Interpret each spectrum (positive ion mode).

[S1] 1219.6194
#1 126.055/11 = C6H8NO2+
#2 168.065/11 = C8H10NO3+
#3 186.076/16 = C8H12NO4+
#4 204.086/100 = C8H14NO5+
#5 205.089/9
#6 336.129/15 = C13H22NO9+
#7 498.182/42
#8 499.185/8
#9 594.203/8
#10 630.224/13
Result: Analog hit: Sarasinoside G | CC(=O)NC1C(OC2COC(OC3CCC4(C)C5=CCC6(C)C(C(C)CC(=O)C=C(C)C)CCC6(C)C5CCC4C3(C)C)C(OC3OC(COC4OCC(O)C(O)C4OC4OC(CO)C(O)C(O)C4O)C(O)C(O)C3NC(C)=O)C2O)OC(CO)C(O)C1O | [M+H]+ | delta -54.0470 | -C4H6. Ion C58H95N2O25+, neutral C58H94N2O25. Elutes at 7.4 min.

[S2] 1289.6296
#1 126.055/9 = C6H8NO2+
#2 138.054/6 = C7H8NO2+
#3 168.065/11 = C8H10NO3+
#4 186.075/15 = C8H12NO4+
#5 204.086/100 = C8H14NO5+
#6 205.089/8
#7 336.128/19 = C13H22NO9+
#8 498.181/32
#9 499.185/6
#10 630.224/7
Result: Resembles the [M+H]+ spectrum of Sarasinoside L (CC(=O)NC1C(OC2COC(OC3CCC4(C)C(CCC5=C6C(=O)CC(C(C)CC(=O)C=C(C)C)C6(C)CCC54O)C3(C)C)C(OC3OC(COC4OC(CO)C(O)C(O)C4OC4OC(CO)C(O)C(O)C4O)C(O)C(O)C3NC(C)=O)C2O)OC(CO)C(O)C1O, m/z 1319.6379); the precursor differs by -CH2O. Formula C61H96N2O27, [M+H]+. Elutes at 7.5 min.

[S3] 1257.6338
#1 126.054/10 = C6H8NO2+
#2 138.054/7 = C7H8NO2+
#3 168.065/11 = C8H10NO3+
#4 186.075/15 = C8H12NO4+
#5 204.086/100 = C8H14NO5+
#6 205.089/9
#7 336.128/17 = C13H22NO9+
#8 498.181/39 = C19H32NO14+
#9 499.185/8
#10 630.223/13
Result: C61H96N2O25, seen as [M+H]+. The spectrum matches Sarasinoside B2/B3, CC(=O)NC1C(OC2COC(OC3CCC4(C)C5=CCC6(C)C(CCC6C(C)CC(=O)C=C(C)C)C5=CCC4C3(C)C)C(OC3OC(COC4OCC(O)C(O)C4OC4OC(CO)C(O)C(O)C4O)C(O)C(O)C3NC(C)=O)C2O)OC(CO)C(O)C1O (MSI level 2). No standard was run, so an isomer is possible. Elutes at 7.5 min.

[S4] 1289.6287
#1 126.055/9 = C6H8NO2+
#2 138.054/7 = C7H8NO2+
#3 168.065/11 = C8H10NO3+
#4 186.076/14 = C8H12NO4+
#5 204.086/100 = C8H14NO5+
#6 205.090/8
#7 336.129/20 = C13H22NO9+
#8 498.182/31
#9 499.185/6
#10 630.224/7
Result: Ion formula C61H97N2O27+; adduct and structure open. (p = 0.93). Elutes at 7.4 min.

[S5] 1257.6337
#1 126.054/12 = C6H8NO2+
#2 138.054/8 = C7H8NO2+
#3 168.065/13 = C8H10NO3+
#4 186.075/18 = C8H12NO4+
#5 204.086/100 = C8H14NO5+
#6 205.089/10
#7 336.128/19 = C13H22NO9+
#8 498.181/40
#9 499.185/8
#10 630.223/14
Result: [M+H]+, C61H96N2O25, CC(=O)NC1C(OC2COC(OC3CCC4(C)C5=CCC6(C)C(CCC6C(C)CC(=O)C=C(C)C)C5=CCC4C3(C)C)C(OC3OC(COC4OCC(O)C(O)C4OC4OC(CO)C(O)C(O)C4O)C(O)C(O)C3NC(C)=O)C2O)OC(CO)C(O)C1O, Sarasinoside B2/B3 [level 2] No standard was run, so an isomer is possible. Elutes at 7.5 min.

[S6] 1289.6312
#1 126.055/9 = C6H8NO2+
#2 138.054/7 = C7H8NO2+
#3 168.065/12 = C8H10NO3+
#4 186.076/15 = C8H12NO4+
#5 204.086/100 = C8H14NO5+
#6 205.089/9
#7 336.129/19 = C13H22NO9+
#8 498.182/36
#9 499.186/7
#10 630.224/8
Result: Ion formula C61H97N2O27+; adduct and structure open. (p = 0.93). Elutes at 7.4 min.

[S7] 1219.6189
#1 126.055/12 = C6H8NO2+
#2 138.055/8 = C7H8NO2+
#3 168.065/13 = C8H10NO3+
#4 186.076/18 = C8H12NO4+
#5 204.086/100 = C8H14NO5+
#6 205.089/10
#7 336.129/16 = C13H22NO9+
#8 498.182/41
#9 499.185/8
#10 630.224/12
Result: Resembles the [M+H]+ spectrum of Sarasinoside G (CC(=O)NC1C(OC2COC(OC3CCC4(C)C5=CCC6(C)C(C(C)CC(=O)C=C(C)C)CCC6(C)C5CCC4C3(C)C)C(OC3OC(COC4OCC(O)C(O)C4OC4OC(CO)C(O)C(O)C4O)C(O)C(O)C3NC(C)=O)C2O)OC(CO)C(O)C1O, m/z 1273.6688); the precursor differs by -C4H6. Ion C58H95N2O25+, neutral C58H94N2O25. Elutes at 7.4 min.

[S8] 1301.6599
#1 126.055/8 = C6H8NO2+
#2 138.055/7 = C7H8NO2+
#3 168.065/10 = C8H10NO3+
#4 186.075/13 = C8H12NO4+
#5 204.086/100 = C8H14NO5+
#6 205.089/8
#7 336.128/18 = C13H22NO9+
#8 498.182/32
#9 594.203/6
#10 630.224/9
Result: Level 3: related to the [M+H]+ ion of Sarasinoside G, CC(=O)NC1C(OC2COC(OC3CCC4(C)C5=CCC6(C)C(C(C)CC(=O)C=C(C)C)CCC6(C)C5CCC4C3(C)C)C(OC3OC(COC4OCC(O)C(O)C4OC4OC(CO)C(O)C(O)C4O)C(O)C(O)C3NC(C)=O)C2O)OC(CO)C(O)C1O, with +CO (+27.9949 Da). So [M+H]+ of C63H100N2O26. Elutes at 7.5 min.

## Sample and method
Species: Melophlus (sponge)
Run details: method: C18 reversed phase, positive ESI, Bruker ImpactII Qq-TOF; material: frozen sponge tissue; extract: dichloromethane-methanol (1:1); setting: Guam
Dataset: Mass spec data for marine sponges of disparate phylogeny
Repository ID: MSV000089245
